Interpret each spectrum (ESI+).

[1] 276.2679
strong (>30%): 231.211 [C17H27+ (C2H7N lost)]
medium (5-30%): 91.054 [C7H7+] 104.062 105.071 [C8H9+] 147.117 [C11H15+] 161.132 [C12H17+] 232.214
weak (<5%): 117.070 276.269 [precursor]
Composition C19H34N+; not identified further. (p = 1.00). Retention 36.0 min.

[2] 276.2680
strong (>30%): 231.211 [C17H27+ (C2H7N lost)]
medium (5-30%): 91.054 [C7H7+] 104.062 105.070 [C8H9+] 147.117 [C11H15+] 161.133 [C12H17+] 232.214
Composition C19H34N+; not identified further. (p = 1.00). Retention 36.0 min.

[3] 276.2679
strong (>30%): 231.210 [C17H27+ (C2H7N lost)]
medium (5-30%): 91.054 [C7H7+] 104.062 [C8H8+•] 105.070 [C8H9+] 161.132 [C12H17+] 232.213
weak (<5%): 147.117 [C11H15+]
Composition C19H34N+; not identified further. (p = 1.00). Retention 36.0 min.

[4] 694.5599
strong (>30%): 148.097 [C6H14NO3+] 158.081 [C7H12NO3+] 194.102 [C7H16NO5+] 340.284 [C20H38NO3+] 364.284 [C22H38NO3+] 694.564 [precursor]
medium (5-30%): 56.049 [C3H6N+] 102.055 [C4H8NO2+] 112.075 [C6H10NO+] 114.055 [C5H8NO2+] 116.070 [C5H10NO2+] 121.100 123.118 [C9H15+] 130.087 [C6H12NO2+] 162.111 176.092 [C7H14NO4+] 195.105 208.118 [C8H18NO5+] 337.273 341.287 365.287 432.329
weak (<5%): 95.086 [C7H11+] 123.080 [C8H11O+] 137.133 149.131 159.086 175.145 187.148 190.107 [C8H16NO4+] 276.265 294.280 313.274 [C19H37O3+] 378.297 433.336 456.331 [C25H46NO6+]
Level 4: C41H75NO7 | [M+H]+. Retention 36.0 min.

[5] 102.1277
strong (>30%): 58.065 [C3H8N+ (C3H8 lost)] 102.128 [precursor]
medium (5-30%): 46.065 [C2H8N+ (C4H8 lost)] 59.060 72.080 [C4H10N+ (C2H6 lost)] 74.096 [C4H12N+ (C2H4 lost)]
weak (<5%): 58.029
Ion C6H16N+, likely [M+H]+ of C6H15N; structure open. (p = 0.90). Retention 36.1 min.
Structure candidates for C6H15N [M+H]+, most likely first: Triethylamine, CCN(CC)CC: 55% | none of these: 45%

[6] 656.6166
strong (>30%): 264.268 [C18H34N+] 282.279 [C18H36NO+] 300.289 [C18H38NO2+] 656.617 [precursor]
medium (5-30%): 60.045 [C2H6NO+] 95.085 [C7H11+] 252.267 265.253 [C18H33O+] 265.271 270.279 [C17H36NO+] 283.282 301.293 356.352 [C22H46NO2+] 620.598 [C40H78NO3+ (2 H2O lost)] 638.605 639.613
weak (<5%): 93.071 109.102 121.101 135.117 [C10H15+] 254.284 [C17H36N+] 266.255
Ion C40H82NO5+, likely [M+H]+ of C40H81NO5; structure open. (p = 0.95). Retention 36.1 min.

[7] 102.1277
strong (>30%): 102.128 [precursor]
medium (5-30%): 58.065 [C3H8N+ (C3H8 lost)] 59.061 74.097 [C4H12N+ (C2H4 lost)]
weak (<5%): 46.065 [C2H8N+ (C4H8 lost)] 58.029 72.082 100.076
Ion C6H16N+, likely [M+H]+ of C6H15N; structure open. (p = 0.90). Retention 36.1 min.
Structure candidates for C6H15N [M+H]+, most likely first: Triethylamine, CCN(CC)CC: 55% | none of these: 45%

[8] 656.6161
strong (>30%): 264.268 [C18H34N+] 282.279 [C18H36NO+] 300.289 [C18H38NO2+] 656.618 [precursor]
medium (5-30%): 60.045 [C2H6NO+] 95.086 [C7H11+] 252.269 [C17H34N+] 253.271 254.284 [C17H36N+] 265.253 [C18H33O+] 265.272 270.278 271.281 283.283 301.293 620.597 [C40H78NO3+ (2 H2O lost)] 638.608 [C40H80NO4+ (H2O lost)] 639.608
weak (<5%): 83.087 97.101 111.116 121.102 [C9H13+] 318.301 356.352 [C22H46NO2+]
Ion C40H82NO5+, likely [M+H]+ of C40H81NO5; structure open. Likely class: Sphingolipids. (p = 0.99). Retention 36.1 min.

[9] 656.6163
strong (>30%): 264.269 [C18H34N+] 282.279 [C18H36NO+] 300.290 [C18H38NO2+] 656.618 [precursor]
medium (5-30%): 60.044 [C2H6NO+] 109.102 [C8H13+] 252.269 [C17H34N+] 265.252 [C18H33O+] 265.271 270.280 [C17H36NO+] 283.282 301.292 318.299 [C18H40NO3+] 356.353 [C22H46NO2+] 620.596 [C40H78NO3+ (2 H2O lost)] 638.608 [C40H80NO4+ (H2O lost)] 639.614
weak (<5%): 61.047 95.086 [C7H11+] 97.101 101.071 135.117 149.131 266.257
Ion C40H82NO5+, likely [M+H]+ of C40H81NO5; structure open. (p = 0.95). Retention 36.1 min.

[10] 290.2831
strong (>30%): 105.069 [C8H9+]
medium (5-30%): 91.055 [C7H7+] 98.095 104.062 106.039 106.074 106.914 107.084 108.090 117.069 [C9H9+] 119.085 [C9H11+] 121.101 [C9H13+] 133.102 134.098 135.043 136.049 139.094 141.053 141.067 146.109 147.118 149.130 161.131 165.068 177.166 180.081 182.095 185.059 187.987 189.168 190.057 211.098 231.210 245.227 [C18H29+ (C2H7N lost)] 251.097 290.284 [precursor]
Composition C20H36N+; not identified further. (p = 0.94). Retention 36.1 min.

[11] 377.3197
strong (>30%): 69.070 [C5H9+] 125.132 [C9H17+] 251.179 [C19H23+] 377.320 [precursor]
medium (5-30%): 57.069 [C4H9+] 74.096 81.071 [C6H9+] 95.086 [C7H11+] 105.071 107.085 [C8H11+] 109.102 119.085 [C9H11+] 121.101 [C9H13+] 129.069 [C10H9+] 145.102 [C11H13+] 155.087 [C12H11+] 156.096 168.093 [C13H12+•] 181.101 [C14H13+] 183.116 [C14H15+] 195.119 197.131 213.163 [C16H21+] 219.057 223.149 237.164 [C18H21+] 245.229 252.185 253.195 [C19H25+] 254.199 263.236 279.092 280.213 293.226 [C22H29+ (C6H12 lost)] 294.230 297.258 [C22H33+ (C6H8 lost)]
Composition C28H41+; not identified further. (p = 1.00). Retention 36.1 min.

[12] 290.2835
strong (>30%): 105.070 [C8H9+]
medium (5-30%): 103.054 [C8H7+] 119.085 [C9H11+] 129.068 134.103 136.046 211.102 245.227 [C18H29+ (C2H7N lost)] 290.284 [precursor]
weak (<5%): 79.054 102.127 107.082 113.058 131.087 133.099 142.065 149.132 151.025 161.141 167.084 180.085 191.069 194.073 231.216 237.181 245.122 257.191 258.123
Composition C20H36N+; not identified further. (p = 0.98). Retention 36.1 min.

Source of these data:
Organism: Stereospermum acuminatissimum
Study design: Dereplication of iridoid-type compounds in an extract of Stereospermum acuminatissimum using GNPS molecular networking.
Dataset: extraction of irridoids from stereospermum genus.
